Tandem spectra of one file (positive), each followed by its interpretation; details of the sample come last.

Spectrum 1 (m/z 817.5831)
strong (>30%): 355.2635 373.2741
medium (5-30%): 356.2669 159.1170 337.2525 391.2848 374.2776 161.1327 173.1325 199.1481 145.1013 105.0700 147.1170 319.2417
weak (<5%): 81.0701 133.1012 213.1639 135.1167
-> Composition C48H81O10+; not identified further. tR 4.1 min.
Possible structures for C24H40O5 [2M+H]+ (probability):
  Muricholic acid, CC(CCC(=O)O)C1CCC2C3C(O)C(O)C4CC(O)CCC4(C)C3CCC12C: 0.30
  not listed: 0.70
Peak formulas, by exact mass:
  m/z 81.0701 C6H9+
  m/z 105.0700 C8H9+
  m/z 133.1012 C10H13+
  m/z 135.1167 C10H15+
  m/z 145.1013 C11H13+
  m/z 147.1170 C11H15+
  m/z 159.1170 C12H15+
  m/z 161.1327 C12H17+
  m/z 173.1325 C13H17+
  m/z 199.1481 C15H19+
  m/z 213.1639 C16H21+
  m/z 319.2417 C24H31+
  m/z 337.2525 C24H33O+
  m/z 355.2635 C24H35O2+
  m/z 373.2741 C24H37O3+
  m/z 391.2848 C24H39O4+

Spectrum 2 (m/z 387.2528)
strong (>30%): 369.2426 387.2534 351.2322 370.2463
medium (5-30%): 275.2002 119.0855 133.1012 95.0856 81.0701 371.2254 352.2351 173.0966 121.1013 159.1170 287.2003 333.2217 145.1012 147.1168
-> Composition C24H35O4+; not identified further. Class: Steroids and steroid derivatives. tR 4.1 min.
Possible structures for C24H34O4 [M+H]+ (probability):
  CC(CCC(=O)O)C1CCC2C3C(=O)C=C4C=C(O)CCC4(C)C3CCC12C: 0.09
  7,12-Dioxochol-5-en-24-oic Acid, CC(CCC(=O)O)C1CCC2C3C(=O)C=C4CCCCC4(C)C3CC(=O)C12C: 0.03
  not listed: 0.88
Peak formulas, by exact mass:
  m/z 81.0701 C6H9+
  m/z 95.0856 C7H11+
  m/z 119.0855 C9H11+
  m/z 121.1013 C9H13+
  m/z 133.1012 C10H13+
  m/z 145.1012 C11H13+
  m/z 147.1168 C11H15+
  m/z 159.1170 C12H15+
  m/z 173.0966 C12H13O+
  m/z 275.2002 C18H27O2+
  m/z 287.2003 C19H27O2+
  m/z 333.2217 C24H29O+ loss of 3 H2O
  m/z 351.2322 C24H31O2+ loss of 2 H2O
  m/z 369.2426 C24H33O3+ loss of H2O
  m/z 387.2534 C24H35O4+ (precursor)

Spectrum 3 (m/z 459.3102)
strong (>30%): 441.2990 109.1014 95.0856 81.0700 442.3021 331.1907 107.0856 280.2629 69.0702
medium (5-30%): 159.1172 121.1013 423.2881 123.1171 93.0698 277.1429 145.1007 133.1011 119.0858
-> Composition C28H43O5+; not identified further. tR 4.1 min.
Peak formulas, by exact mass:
  m/z 69.0702 C5H9+
  m/z 81.0700 C6H9+
  m/z 93.0698 C7H9+
  m/z 95.0856 C7H11+
  m/z 107.0856 C8H11+
  m/z 109.1014 C8H13+
  m/z 119.0858 C9H11+
  m/z 121.1013 C9H13+
  m/z 123.1171 C9H15+
  m/z 133.1011 C10H13+
  m/z 145.1007 C11H13+
  m/z 159.1172 C12H15+
  m/z 277.1429 C16H21O4+
  m/z 331.1907 C20H27O4+
  m/z 423.2881 C28H39O3+ loss of 2 H2O
  m/z 441.2990 C28H41O4+ loss of H2O

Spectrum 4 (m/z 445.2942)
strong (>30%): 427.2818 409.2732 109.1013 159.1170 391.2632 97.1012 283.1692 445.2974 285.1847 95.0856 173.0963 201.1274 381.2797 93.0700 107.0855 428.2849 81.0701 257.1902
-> Level 4: C27H41O5+. tR 4.1 min.
Peak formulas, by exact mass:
  m/z 81.0701 C6H9+
  m/z 93.0700 C7H9+
  m/z 95.0856 C7H11+
  m/z 97.1012 C7H13+
  m/z 107.0855 C8H11+
  m/z 109.1013 C8H13+
  m/z 159.1170 C12H15+
  m/z 173.0963 C12H13O+
  m/z 201.1274 C14H17O+
  m/z 257.1902 C18H25O+
  m/z 283.1692 C19H23O2+
  m/z 285.1847 C19H25O2+
  m/z 381.2797 C26H37O2+ loss of CH2O2 + H2O
  m/z 391.2632 C27H35O2+ loss of 3 H2O
  m/z 409.2732 C27H37O3+ loss of 2 H2O
  m/z 427.2818 C27H39O4+ loss of H2O
  m/z 445.2974 C27H41O5+ (precursor)

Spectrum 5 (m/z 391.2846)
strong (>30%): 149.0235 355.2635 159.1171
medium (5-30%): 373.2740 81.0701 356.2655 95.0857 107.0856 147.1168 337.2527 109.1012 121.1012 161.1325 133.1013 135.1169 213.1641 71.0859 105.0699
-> Composition C24H39O4+; not identified further. tR 4.2 min.
Peak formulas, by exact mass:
  m/z 71.0859 C5H11+
  m/z 81.0701 C6H9+
  m/z 95.0857 C7H11+
  m/z 105.0699 C8H9+
  m/z 107.0856 C8H11+
  m/z 109.1012 C8H13+
  m/z 121.1012 C9H13+
  m/z 133.1013 C10H13+
  m/z 135.1169 C10H15+
  m/z 147.1168 C11H15+
  m/z 149.0235 C8H5O3+
  m/z 159.1171 C12H15+
  m/z 161.1325 C12H17+
  m/z 213.1641 C16H21+
  m/z 337.2527 C24H33O+ loss of 3 H2O
  m/z 355.2635 C24H35O2+ loss of 2 H2O
  m/z 373.2740 C24H37O3+ loss of H2O

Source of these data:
Species: Rattus norvegicus
Instrument: Q Exactive
Material: feces
Title: ONR RatStudy
